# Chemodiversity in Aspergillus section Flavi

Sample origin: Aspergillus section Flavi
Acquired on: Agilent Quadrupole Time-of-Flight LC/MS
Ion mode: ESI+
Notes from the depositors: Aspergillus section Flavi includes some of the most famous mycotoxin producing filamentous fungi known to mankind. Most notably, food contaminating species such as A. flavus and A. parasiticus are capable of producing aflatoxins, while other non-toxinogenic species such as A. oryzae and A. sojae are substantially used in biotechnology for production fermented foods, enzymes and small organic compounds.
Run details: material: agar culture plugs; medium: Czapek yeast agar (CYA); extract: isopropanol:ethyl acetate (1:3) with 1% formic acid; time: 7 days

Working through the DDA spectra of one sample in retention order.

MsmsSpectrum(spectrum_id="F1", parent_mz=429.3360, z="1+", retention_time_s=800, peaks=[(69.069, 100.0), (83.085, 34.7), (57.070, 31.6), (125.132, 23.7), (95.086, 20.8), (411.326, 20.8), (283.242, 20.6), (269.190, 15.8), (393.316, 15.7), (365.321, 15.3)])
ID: Composition C28H45O3+; not identified further.
Annotated peaks: 411.326 C28H43O2+ (loss of H2O) | 393.316 C28H41O+ (loss of 2 H2O) | 365.321 C27H41+ (loss of CH2O2 + H2O) | 283.242 C21H31+ | 269.190 C19H25O+ | 125.132 C9H17+ | 95.086 C7H11+ | 83.085 C6H11+ | 69.069 C5H9+ | 57.070 C4H9+

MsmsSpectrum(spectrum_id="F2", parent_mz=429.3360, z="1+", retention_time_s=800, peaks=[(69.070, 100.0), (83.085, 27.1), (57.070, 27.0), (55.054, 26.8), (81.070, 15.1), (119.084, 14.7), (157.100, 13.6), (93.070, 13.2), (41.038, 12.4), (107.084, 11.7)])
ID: [M+H]+ of C28H44O3. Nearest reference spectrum Ergosterol peroxide, CC(C)C(C)C=CC(C)C1CCC2C1(C)CCC1C23C=CC2(CC(O)CCC12C)OO3; the fit is partial, so an isomer is as likely. Belongs to Lipids and lipid-like molecules > Steroids and steroid derivatives.
Annotated peaks: 157.100 C12H13+ | 119.084 C9H11+ | 93.070 C7H9+ | 83.085 C6H11+ | 81.070 C6H9+ | 69.070 C5H9+ | 57.070 C4H9+ | 55.054 C4H7+

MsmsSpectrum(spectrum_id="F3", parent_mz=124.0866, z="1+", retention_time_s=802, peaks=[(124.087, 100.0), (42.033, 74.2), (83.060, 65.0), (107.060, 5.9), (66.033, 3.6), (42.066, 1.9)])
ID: Composition C6H10N3+; not identified further.
Annotated peaks: 124.087 C6H10N3+ (precursor) | 107.060 C6H7N2+ (loss of NH3) | 83.060 C4H7N2+ (loss of C2H3N) | 66.033 C4H4N+ (loss of C2H6N2) | 42.033 C2H4N+ (loss of C4H6N2)

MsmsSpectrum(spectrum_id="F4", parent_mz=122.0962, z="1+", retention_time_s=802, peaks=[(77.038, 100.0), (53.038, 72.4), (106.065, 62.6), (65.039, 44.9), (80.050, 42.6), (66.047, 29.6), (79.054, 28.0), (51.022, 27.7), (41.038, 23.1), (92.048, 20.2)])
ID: Composition C8H12N+; not identified further. Class: Pyridines and derivatives.
Annotated peaks: 106.065 C7H8N+ (loss of CH4) | 80.050 C5H6N+ (loss of C3H6) | 79.054 C6H7+ (loss of C2H5N) | 77.038 C6H5+ (loss of C2H7N) | 65.039 C5H5+ (loss of C3H7N) | 53.038 C4H5+ (loss of C4H7N) | 51.022 C4H3+ (loss of C4H9N) | 41.038 C3H5+ (loss of C5H7N)

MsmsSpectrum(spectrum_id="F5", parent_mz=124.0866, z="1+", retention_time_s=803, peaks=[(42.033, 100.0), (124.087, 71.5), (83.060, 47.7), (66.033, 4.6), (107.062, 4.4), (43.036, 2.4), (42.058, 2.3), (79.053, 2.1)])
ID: Composition C6H10N3+; not identified further.
Annotated peaks: 124.087 C6H10N3+ (precursor) | 83.060 C4H7N2+ (loss of C2H3N) | 42.033 C2H4N+ (loss of C4H6N2)

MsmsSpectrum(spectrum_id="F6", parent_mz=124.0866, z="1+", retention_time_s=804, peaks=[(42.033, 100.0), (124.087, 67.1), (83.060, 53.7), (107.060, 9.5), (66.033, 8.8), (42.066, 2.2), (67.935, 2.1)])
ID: Composition C6H10N3+; not identified further.
Annotated peaks: 124.087 C6H10N3+ (precursor) | 107.060 C6H7N2+ (loss of NH3) | 83.060 C4H7N2+ (loss of C2H3N) | 66.033 C4H4N+ (loss of C2H6N2) | 42.033 C2H4N+ (loss of C4H6N2)

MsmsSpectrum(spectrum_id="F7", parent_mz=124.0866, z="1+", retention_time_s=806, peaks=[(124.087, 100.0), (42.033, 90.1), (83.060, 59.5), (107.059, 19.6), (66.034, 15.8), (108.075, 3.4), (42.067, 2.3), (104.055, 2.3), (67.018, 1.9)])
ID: Composition C6H10N3+; not identified further.
Annotated peaks: 124.087 C6H10N3+ (precursor) | 107.059 C6H7N2+ (loss of NH3) | 83.060 C4H7N2+ (loss of C2H3N) | 66.034 C4H4N+ (loss of C2H6N2) | 42.033 C2H4N+ (loss of C4H6N2)

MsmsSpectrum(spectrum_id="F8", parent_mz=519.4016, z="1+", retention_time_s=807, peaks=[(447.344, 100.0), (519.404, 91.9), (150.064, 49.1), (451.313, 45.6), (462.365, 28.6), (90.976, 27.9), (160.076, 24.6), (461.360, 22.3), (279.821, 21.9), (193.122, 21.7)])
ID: No confident match or formula.

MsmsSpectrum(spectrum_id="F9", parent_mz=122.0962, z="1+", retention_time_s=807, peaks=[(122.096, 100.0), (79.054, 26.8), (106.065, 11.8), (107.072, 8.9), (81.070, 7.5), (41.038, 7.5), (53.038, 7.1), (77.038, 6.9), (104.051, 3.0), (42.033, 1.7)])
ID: C8H12N+; most likely C8H11N as [M+H]+. No structure assigned. Class: Pyridines and derivatives.
Annotated peaks: 122.096 C8H12N+ (precursor) | 107.072 C7H9N+• | 106.065 C7H8N+ (loss of CH4) | 81.070 C6H9+ (loss of C2H3N) | 79.054 C6H7+ (loss of C2H5N) | 77.038 C6H5+ (loss of C2H7N) | 53.038 C4H5+ (loss of C4H7N) | 42.033 C2H4N+ (loss of C6H8) | 41.038 C3H5+ (loss of C5H7N)
Candidates for C8H11N [M+H]+, with the chance of each: 2,4,6-Trimethylpyridine, Cc1cc(C)nc(C)c1, p=48% | 2,3,6-trimethylpyridine, Cc1ccc(C)c(C)n1, p=6% | something else, p=46%

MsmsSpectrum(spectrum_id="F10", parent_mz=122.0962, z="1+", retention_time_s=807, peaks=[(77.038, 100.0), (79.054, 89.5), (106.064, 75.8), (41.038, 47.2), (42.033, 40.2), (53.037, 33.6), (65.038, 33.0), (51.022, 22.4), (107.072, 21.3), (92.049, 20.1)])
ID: C8H12N+; most likely C8H11N as [M+H]+. No structure assigned. Class: Pyridines and derivatives.
Annotated peaks: 107.072 C7H9N+• | 92.049 C6H6N+ (loss of C2H6) | 79.054 C6H7+ (loss of C2H5N) | 77.038 C6H5+ (loss of C2H7N) | 65.038 C5H5+ (loss of C3H7N) | 51.022 C4H3+ (loss of C4H9N) | 42.033 C2H4N+ (loss of C6H8) | 41.038 C3H5+ (loss of C5H7N)
Candidates for C8H11N [M+H]+, with the chance of each: 2,4,6-Trimethylpyridine, Cc1cc(C)nc(C)c1, p=28% | 2,3,6-trimethylpyridine, Cc1ccc(C)c(C)n1, p=6% | 2,3,5-Trimethylpyridine, Cc1cnc(C)c(C)c1, p=4% | something else, p=62%

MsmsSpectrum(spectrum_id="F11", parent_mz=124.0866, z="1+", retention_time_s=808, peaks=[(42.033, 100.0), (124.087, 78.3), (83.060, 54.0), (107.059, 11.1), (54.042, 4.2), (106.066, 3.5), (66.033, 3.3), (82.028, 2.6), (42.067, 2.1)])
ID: Composition C6H10N3+; not identified further.
Annotated peaks: 124.087 C6H10N3+ (precursor) | 107.059 C6H7N2+ (loss of NH3) | 83.060 C4H7N2+ (loss of C2H3N) | 42.033 C2H4N+ (loss of C4H6N2)

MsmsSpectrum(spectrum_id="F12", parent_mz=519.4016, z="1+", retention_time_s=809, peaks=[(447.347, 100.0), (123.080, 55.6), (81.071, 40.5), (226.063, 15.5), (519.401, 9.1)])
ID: No confident match or formula.

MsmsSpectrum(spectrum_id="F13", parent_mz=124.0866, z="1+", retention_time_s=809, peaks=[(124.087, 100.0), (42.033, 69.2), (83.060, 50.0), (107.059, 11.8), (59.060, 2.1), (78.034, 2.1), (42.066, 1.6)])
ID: Composition C6H10N3+; not identified further.
Annotated peaks: 124.087 C6H10N3+ (precursor) | 83.060 C4H7N2+ (loss of C2H3N) | 42.033 C2H4N+ (loss of C4H6N2)

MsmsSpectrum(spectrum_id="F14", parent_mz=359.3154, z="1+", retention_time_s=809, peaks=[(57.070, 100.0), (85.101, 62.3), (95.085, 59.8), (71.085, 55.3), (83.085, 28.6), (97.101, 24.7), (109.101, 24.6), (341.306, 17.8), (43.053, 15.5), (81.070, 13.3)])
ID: C21H42O4, seen as [M+H]+: MG 18:0. The spectrum gives chain length, not branching or attachment site. Compound class: monoacylglycerol.
Annotated peaks: 109.101 C8H13+ | 97.101 C7H13+ | 95.085 C7H11+ | 85.101 C6H13+ | 83.085 C6H11+ | 81.070 C6H9+ | 71.085 C5H11+ | 57.070 C4H9+

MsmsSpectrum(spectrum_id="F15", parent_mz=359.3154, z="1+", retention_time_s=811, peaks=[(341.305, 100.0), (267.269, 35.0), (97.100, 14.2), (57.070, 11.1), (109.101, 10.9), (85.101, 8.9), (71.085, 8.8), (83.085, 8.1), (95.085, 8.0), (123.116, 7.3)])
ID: C21H42O4, [M+H]+: MG 18:0 or an isomer (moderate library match). Branching and the place of the chain on the backbone are not determined. Class: monoacylglycerol.
Annotated peaks: 341.305 C21H41O3+ (loss of H2O) | 267.269 C18H35O+ (loss of C3H8O3) | 123.116 C9H15+ | 109.101 C8H13+ | 97.100 C7H13+ | 95.085 C7H11+ | 85.101 C6H13+ | 83.085 C6H11+ | 71.085 C5H11+ | 57.070 C4H9+

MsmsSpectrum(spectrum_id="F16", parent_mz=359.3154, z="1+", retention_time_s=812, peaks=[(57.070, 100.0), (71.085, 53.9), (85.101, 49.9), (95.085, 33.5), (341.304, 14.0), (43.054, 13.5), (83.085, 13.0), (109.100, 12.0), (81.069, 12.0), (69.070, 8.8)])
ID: [M+H]+ of MG 18:0, C21H42O4; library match, given at the level the spectrum supports. Branching and the place of the chain on the backbone are not determined. Belongs to monoacylglycerol.
Annotated peaks: 341.304 C21H41O3+ (loss of H2O) | 109.100 C8H13+ | 95.085 C7H11+ | 85.101 C6H13+ | 83.085 C6H11+ | 81.069 C6H9+ | 71.085 C5H11+ | 69.070 C5H9+ | 57.070 C4H9+

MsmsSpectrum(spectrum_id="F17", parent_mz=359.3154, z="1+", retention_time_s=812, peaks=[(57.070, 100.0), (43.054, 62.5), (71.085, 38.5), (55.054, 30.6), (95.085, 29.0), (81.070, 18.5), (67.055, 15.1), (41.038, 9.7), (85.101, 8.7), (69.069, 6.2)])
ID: C21H43O4+; most likely C21H42O4 as [M+H]+. No structure assigned. Class: Glycerolipids.
Annotated peaks: 95.085 C7H11+ | 85.101 C6H13+ | 81.070 C6H9+ | 71.085 C5H11+ | 69.069 C5H9+ | 67.055 C5H7+ | 57.070 C4H9+ | 55.054 C4H7+ | 43.054 C3H7+ | 41.038 C3H5+

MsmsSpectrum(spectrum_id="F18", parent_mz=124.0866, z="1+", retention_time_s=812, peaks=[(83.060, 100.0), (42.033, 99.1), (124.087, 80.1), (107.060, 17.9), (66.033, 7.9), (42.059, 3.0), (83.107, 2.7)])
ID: Composition C6H10N3+; not identified further.
Annotated peaks: 124.087 C6H10N3+ (precursor) | 107.060 C6H7N2+ (loss of NH3) | 83.060 C4H7N2+ (loss of C2H3N) | 66.033 C4H4N+ (loss of C2H6N2) | 42.033 C2H4N+ (loss of C4H6N2)

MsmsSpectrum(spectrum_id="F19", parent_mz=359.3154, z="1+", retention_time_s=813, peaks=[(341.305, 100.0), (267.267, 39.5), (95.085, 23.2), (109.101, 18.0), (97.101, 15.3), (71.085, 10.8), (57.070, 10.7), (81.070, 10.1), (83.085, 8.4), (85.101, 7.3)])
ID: Tentative: MG 18:0 (C21H42O4, [M+H]+). Branching and the place of the chain on the backbone are not determined. Class: monoacylglycerol.
Annotated peaks: 341.305 C21H41O3+ (loss of H2O) | 267.267 C18H35O+ (loss of C3H8O3) | 109.101 C8H13+ | 97.101 C7H13+ | 95.085 C7H11+ | 85.101 C6H13+ | 83.085 C6H11+ | 81.070 C6H9+ | 71.085 C5H11+ | 57.070 C4H9+

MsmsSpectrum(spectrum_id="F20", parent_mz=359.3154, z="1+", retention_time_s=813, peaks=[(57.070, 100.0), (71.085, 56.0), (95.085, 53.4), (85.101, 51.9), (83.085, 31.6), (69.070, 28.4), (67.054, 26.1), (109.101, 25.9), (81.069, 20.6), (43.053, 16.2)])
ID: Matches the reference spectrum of MG 18:0: C21H42O4, ion [M+H]+. Belongs to monoacylglycerol.
Annotated peaks: 109.101 C8H13+ | 95.085 C7H11+ | 85.101 C6H13+ | 83.085 C6H11+ | 81.069 C6H9+ | 71.085 C5H11+ | 69.070 C5H9+ | 67.054 C5H7+ | 57.070 C4H9+

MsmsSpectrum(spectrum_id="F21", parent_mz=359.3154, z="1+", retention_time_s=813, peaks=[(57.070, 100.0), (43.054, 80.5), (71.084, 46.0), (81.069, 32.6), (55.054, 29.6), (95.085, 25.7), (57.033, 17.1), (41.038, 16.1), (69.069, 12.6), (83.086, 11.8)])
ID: C21H43O4+; most likely C21H42O4 as [M+H]+. No structure assigned. Class: Glycerolipids.
Annotated peaks: 95.085 C7H11+ | 83.086 C6H11+ | 81.069 C6H9+ | 69.069 C5H9+ | 57.070 C4H9+ | 57.033 C3H5O+ | 55.054 C4H7+ | 43.054 C3H7+ | 41.038 C3H5+

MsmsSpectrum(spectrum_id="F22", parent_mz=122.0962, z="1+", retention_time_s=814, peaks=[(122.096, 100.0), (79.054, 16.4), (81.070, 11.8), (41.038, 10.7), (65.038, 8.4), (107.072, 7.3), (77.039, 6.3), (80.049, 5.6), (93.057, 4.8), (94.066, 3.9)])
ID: Composition C8H12N+; not identified further. Class: Pyridines and derivatives.
Annotated peaks: 122.096 C8H12N+ (precursor) | 107.072 C7H9N+• | 94.066 C6H8N+ (loss of C2H4) | 93.057 C6H7N+• | 81.070 C6H9+ (loss of C2H3N) | 80.049 C5H6N+ (loss of C3H6) | 79.054 C6H7+ (loss of C2H5N) | 77.039 C6H5+ (loss of C2H7N) | 65.038 C5H5+ (loss of C3H7N) | 41.038 C3H5+ (loss of C5H7N)

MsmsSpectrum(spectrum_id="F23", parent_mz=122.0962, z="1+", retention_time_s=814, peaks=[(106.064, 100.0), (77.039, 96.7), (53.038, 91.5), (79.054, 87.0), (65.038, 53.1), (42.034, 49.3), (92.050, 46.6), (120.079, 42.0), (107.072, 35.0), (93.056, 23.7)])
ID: Composition C8H12N+; not identified further. Class: Pyridines and derivatives.
Annotated peaks: 107.072 C7H9N+• | 106.064 C7H8N+ (loss of CH4) | 93.056 C6H7N+• | 92.050 C6H6N+ (loss of C2H6) | 79.054 C6H7+ (loss of C2H5N) | 77.039 C6H5+ (loss of C2H7N) | 65.038 C5H5+ (loss of C3H7N) | 53.038 C4H5+ (loss of C4H7N) | 42.034 C2H4N+ (loss of C6H8)

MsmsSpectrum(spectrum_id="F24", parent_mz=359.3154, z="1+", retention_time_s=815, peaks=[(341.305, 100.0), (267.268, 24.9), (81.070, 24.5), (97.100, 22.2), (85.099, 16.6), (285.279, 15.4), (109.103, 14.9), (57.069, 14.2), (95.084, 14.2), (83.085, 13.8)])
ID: Tentative: MG 18:0 (C21H42O4, [M+H]+). Branching and the place of the chain on the backbone are not determined. Class: monoacylglycerol.
Annotated peaks: 341.305 C21H41O3+ (loss of H2O) | 285.279 C18H37O2+ (loss of C3H6O2) | 267.268 C18H35O+ (loss of C3H8O3) | 97.100 C7H13+ | 95.084 C7H11+ | 83.085 C6H11+ | 81.070 C6H9+ | 57.069 C4H9+

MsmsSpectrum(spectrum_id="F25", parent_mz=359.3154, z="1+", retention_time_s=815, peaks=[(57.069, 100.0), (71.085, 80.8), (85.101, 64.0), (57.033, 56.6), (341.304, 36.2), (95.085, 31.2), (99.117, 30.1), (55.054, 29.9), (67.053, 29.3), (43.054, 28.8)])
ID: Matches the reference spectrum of MG 18:0: C21H42O4, ion [M+H]+. Branching and the place of the chain on the backbone are not determined. Class: monoacylglycerol.
Annotated peaks: 341.304 C21H41O3+ (loss of H2O) | 99.117 C7H15+ | 95.085 C7H11+ | 85.101 C6H13+ | 71.085 C5H11+ | 57.069 C4H9+ | 57.033 C3H5O+ | 55.054 C4H7+

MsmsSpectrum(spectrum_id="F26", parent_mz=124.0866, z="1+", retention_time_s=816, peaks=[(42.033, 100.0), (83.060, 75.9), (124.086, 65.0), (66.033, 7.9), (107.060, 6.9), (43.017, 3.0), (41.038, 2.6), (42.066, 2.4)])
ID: Composition C6H10N3+; not identified further.
Annotated peaks: 124.086 C6H10N3+ (precursor) | 107.060 C6H7N2+ (loss of NH3) | 83.060 C4H7N2+ (loss of C2H3N) | 66.033 C4H4N+ (loss of C2H6N2) | 42.033 C2H4N+ (loss of C4H6N2)

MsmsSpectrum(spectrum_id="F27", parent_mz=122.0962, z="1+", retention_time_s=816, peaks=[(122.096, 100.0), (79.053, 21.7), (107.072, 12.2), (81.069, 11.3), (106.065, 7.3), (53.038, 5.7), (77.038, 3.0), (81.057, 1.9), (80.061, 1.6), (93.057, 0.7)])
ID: Composition C8H12N+; not identified further. Class: Pyridines and derivatives.
Annotated peaks: 122.096 C8H12N+ (precursor) | 107.072 C7H9N+• | 106.065 C7H8N+ (loss of CH4) | 81.069 C6H9+ (loss of C2H3N) | 79.053 C6H7+ (loss of C2H5N) | 77.038 C6H5+ (loss of C2H7N) | 53.038 C4H5+ (loss of C4H7N)

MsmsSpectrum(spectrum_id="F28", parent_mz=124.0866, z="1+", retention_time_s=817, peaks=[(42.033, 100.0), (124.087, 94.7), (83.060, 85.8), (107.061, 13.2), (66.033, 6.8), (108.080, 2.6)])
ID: Composition C6H10N3+; not identified further.
Annotated peaks: 124.087 C6H10N3+ (precursor) | 107.061 C6H7N2+ (loss of NH3) | 83.060 C4H7N2+ (loss of C2H3N) | 66.033 C4H4N+ (loss of C2H6N2) | 42.033 C2H4N+ (loss of C4H6N2)

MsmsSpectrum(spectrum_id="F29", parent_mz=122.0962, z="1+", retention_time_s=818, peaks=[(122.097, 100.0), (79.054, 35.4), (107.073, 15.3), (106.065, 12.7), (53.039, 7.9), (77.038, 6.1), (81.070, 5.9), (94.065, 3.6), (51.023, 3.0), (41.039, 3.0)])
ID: C8H12N+; most likely C8H11N as [M+H]+. No structure assigned. Class: Pyridines and derivatives.
Annotated peaks: 122.097 C8H12N+ (precursor) | 107.073 C7H9N+• | 106.065 C7H8N+ (loss of CH4) | 94.065 C6H8N+ (loss of C2H4) | 81.070 C6H9+ (loss of C2H3N) | 79.054 C6H7+ (loss of C2H5N) | 77.038 C6H5+ (loss of C2H7N) | 53.039 C4H5+ (loss of C4H7N) | 51.023 C4H3+ (loss of C4H9N) | 41.039 C3H5+ (loss of C5H7N)
Candidates for C8H11N [M+H]+, with the chance of each: 2,4,6-Trimethylpyridine, Cc1cc(C)nc(C)c1, p=48% | 2,3,6-trimethylpyridine, Cc1ccc(C)c(C)n1, p=6% | something else, p=46%

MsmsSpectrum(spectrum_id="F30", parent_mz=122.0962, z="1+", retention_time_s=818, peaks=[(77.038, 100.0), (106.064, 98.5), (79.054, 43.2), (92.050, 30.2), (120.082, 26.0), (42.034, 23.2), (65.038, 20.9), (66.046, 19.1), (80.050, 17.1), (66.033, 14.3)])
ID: C8H12N+; most likely C8H11N as [M+H]+. No structure assigned. Class: Pyridines and derivatives.
Annotated peaks: 106.064 C7H8N+ (loss of CH4) | 92.050 C6H6N+ (loss of C2H6) | 80.050 C5H6N+ (loss of C3H6) | 79.054 C6H7+ (loss of C2H5N) | 77.038 C6H5+ (loss of C2H7N) | 66.033 C4H4N+ (loss of C4H8) | 65.038 C5H5+ (loss of C3H7N) | 42.034 C2H4N+ (loss of C6H8)
Candidates for C8H11N [M+H]+, with the chance of each: 2,4,6-Trimethylpyridine, Cc1cc(C)nc(C)c1, p=28% | 2,3,6-trimethylpyridine, Cc1ccc(C)c(C)n1, p=6% | 2,3,5-Trimethylpyridine, Cc1cnc(C)c(C)c1, p=4% | something else, p=62%

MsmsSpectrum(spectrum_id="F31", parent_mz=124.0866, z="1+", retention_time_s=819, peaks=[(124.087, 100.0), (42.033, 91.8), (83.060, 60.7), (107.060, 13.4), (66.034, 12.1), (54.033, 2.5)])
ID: Composition C6H10N3+; not identified further.
Annotated peaks: 124.087 C6H10N3+ (precursor) | 107.060 C6H7N2+ (loss of NH3) | 83.060 C4H7N2+ (loss of C2H3N) | 66.034 C4H4N+ (loss of C2H6N2) | 42.033 C2H4N+ (loss of C4H6N2)

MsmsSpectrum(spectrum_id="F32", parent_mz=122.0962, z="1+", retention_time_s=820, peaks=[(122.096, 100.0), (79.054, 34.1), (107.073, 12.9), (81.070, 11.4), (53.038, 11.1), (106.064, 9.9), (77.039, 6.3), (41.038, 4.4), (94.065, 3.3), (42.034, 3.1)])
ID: Composition C8H12N+; not identified further. Class: Pyridines and derivatives.
Annotated peaks: 122.096 C8H12N+ (precursor) | 107.073 C7H9N+• | 106.064 C7H8N+ (loss of CH4) | 94.065 C6H8N+ (loss of C2H4) | 81.070 C6H9+ (loss of C2H3N) | 79.054 C6H7+ (loss of C2H5N) | 77.039 C6H5+ (loss of C2H7N) | 53.038 C4H5+ (loss of C4H7N) | 42.034 C2H4N+ (loss of C6H8) | 41.038 C3H5+ (loss of C5H7N)

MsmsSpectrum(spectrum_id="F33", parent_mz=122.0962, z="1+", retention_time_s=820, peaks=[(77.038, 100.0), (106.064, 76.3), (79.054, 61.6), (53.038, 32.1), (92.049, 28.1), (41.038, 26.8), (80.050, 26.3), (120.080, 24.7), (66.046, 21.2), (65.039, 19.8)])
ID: C8H12N+; most likely C8H11N as [M+H]+. No structure assigned. Class: Pyridines and derivatives.
Annotated peaks: 106.064 C7H8N+ (loss of CH4) | 92.049 C6H6N+ (loss of C2H6) | 80.050 C5H6N+ (loss of C3H6) | 79.054 C6H7+ (loss of C2H5N) | 77.038 C6H5+ (loss of C2H7N) | 65.039 C5H5+ (loss of C3H7N) | 53.038 C4H5+ (loss of C4H7N) | 41.038 C3H5+ (loss of C5H7N)
Candidates for C8H11N [M+H]+, with the chance of each: 2,4,6-Trimethylpyridine, Cc1cc(C)nc(C)c1, p=28% | 2,3,6-trimethylpyridine, Cc1ccc(C)c(C)n1, p=6% | 2,3,5-Trimethylpyridine, Cc1cnc(C)c(C)c1, p=4% | something else, p=62%

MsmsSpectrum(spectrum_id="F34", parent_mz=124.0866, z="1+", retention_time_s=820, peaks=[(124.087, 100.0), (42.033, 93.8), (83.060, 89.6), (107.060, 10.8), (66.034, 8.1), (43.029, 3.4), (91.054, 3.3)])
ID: Composition C6H10N3+; not identified further.
Annotated peaks: 124.087 C6H10N3+ (precursor) | 107.060 C6H7N2+ (loss of NH3) | 83.060 C4H7N2+ (loss of C2H3N) | 66.034 C4H4N+ (loss of C2H6N2) | 42.033 C2H4N+ (loss of C4H6N2)

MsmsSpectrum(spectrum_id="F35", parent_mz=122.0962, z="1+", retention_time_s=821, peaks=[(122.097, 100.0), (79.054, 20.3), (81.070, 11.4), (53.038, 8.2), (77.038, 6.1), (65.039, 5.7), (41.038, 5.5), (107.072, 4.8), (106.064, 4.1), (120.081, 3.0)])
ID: Composition C8H12N+; not identified further. Class: Pyridines and derivatives.
Annotated peaks: 122.097 C8H12N+ (precursor) | 107.072 C7H9N+• | 81.070 C6H9+ (loss of C2H3N) | 79.054 C6H7+ (loss of C2H5N) | 77.038 C6H5+ (loss of C2H7N) | 65.039 C5H5+ (loss of C3H7N) | 53.038 C4H5+ (loss of C4H7N) | 41.038 C3H5+ (loss of C5H7N)

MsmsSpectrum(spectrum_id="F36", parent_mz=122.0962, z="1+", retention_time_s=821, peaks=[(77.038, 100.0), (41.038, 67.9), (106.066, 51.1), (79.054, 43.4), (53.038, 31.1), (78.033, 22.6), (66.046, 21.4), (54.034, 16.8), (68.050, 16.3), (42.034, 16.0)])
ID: C8H12N+; most likely C8H11N as [M+H]+. No structure assigned. Class: Pyridines and derivatives.
Annotated peaks: 106.066 C7H8N+ (loss of CH4) | 79.054 C6H7+ (loss of C2H5N) | 78.033 C5H4N+ (loss of C3H8) | 77.038 C6H5+ (loss of C2H7N) | 68.050 C4H6N+ (loss of C4H6) | 54.034 C3H4N+ (loss of C5H8) | 53.038 C4H5+ (loss of C4H7N) | 42.034 C2H4N+ (loss of C6H8) | 41.038 C3H5+ (loss of C5H7N)
Candidates for C8H11N [M+H]+, with the chance of each: 2,4,6-Trimethylpyridine, Cc1cc(C)nc(C)c1, p=28% | 2,3,6-trimethylpyridine, Cc1ccc(C)c(C)n1, p=6% | 2,3,5-Trimethylpyridine, Cc1cnc(C)c(C)c1, p=4% | something else, p=62%

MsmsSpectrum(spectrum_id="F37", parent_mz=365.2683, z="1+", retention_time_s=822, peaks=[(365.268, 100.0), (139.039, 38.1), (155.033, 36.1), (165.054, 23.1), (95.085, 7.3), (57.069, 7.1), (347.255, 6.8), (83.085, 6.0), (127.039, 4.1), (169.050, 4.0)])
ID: Composition C22H37O4+; not identified further. Class: Organooxygen compounds.
Annotated peaks: 365.268 C22H37O4+ (precursor) | 169.050 C8H9O4+ | 165.054 C9H9O3+ | 155.033 C7H7O4+ | 139.039 C7H7O3+ | 127.039 C6H7O3+ | 95.085 C7H11+ | 83.085 C6H11+ | 57.069 C4H9+

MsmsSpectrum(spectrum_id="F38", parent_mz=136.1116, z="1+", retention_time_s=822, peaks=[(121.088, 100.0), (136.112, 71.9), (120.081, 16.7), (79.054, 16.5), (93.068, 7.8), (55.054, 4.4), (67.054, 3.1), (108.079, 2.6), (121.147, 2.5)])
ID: Composition C9H14N+; not identified further.
Annotated peaks: 136.112 C9H14N+ (precursor) | 121.088 C8H11N+• | 79.054 C6H7+ (loss of C3H7N) | 55.054 C4H7+ (loss of C5H7N)
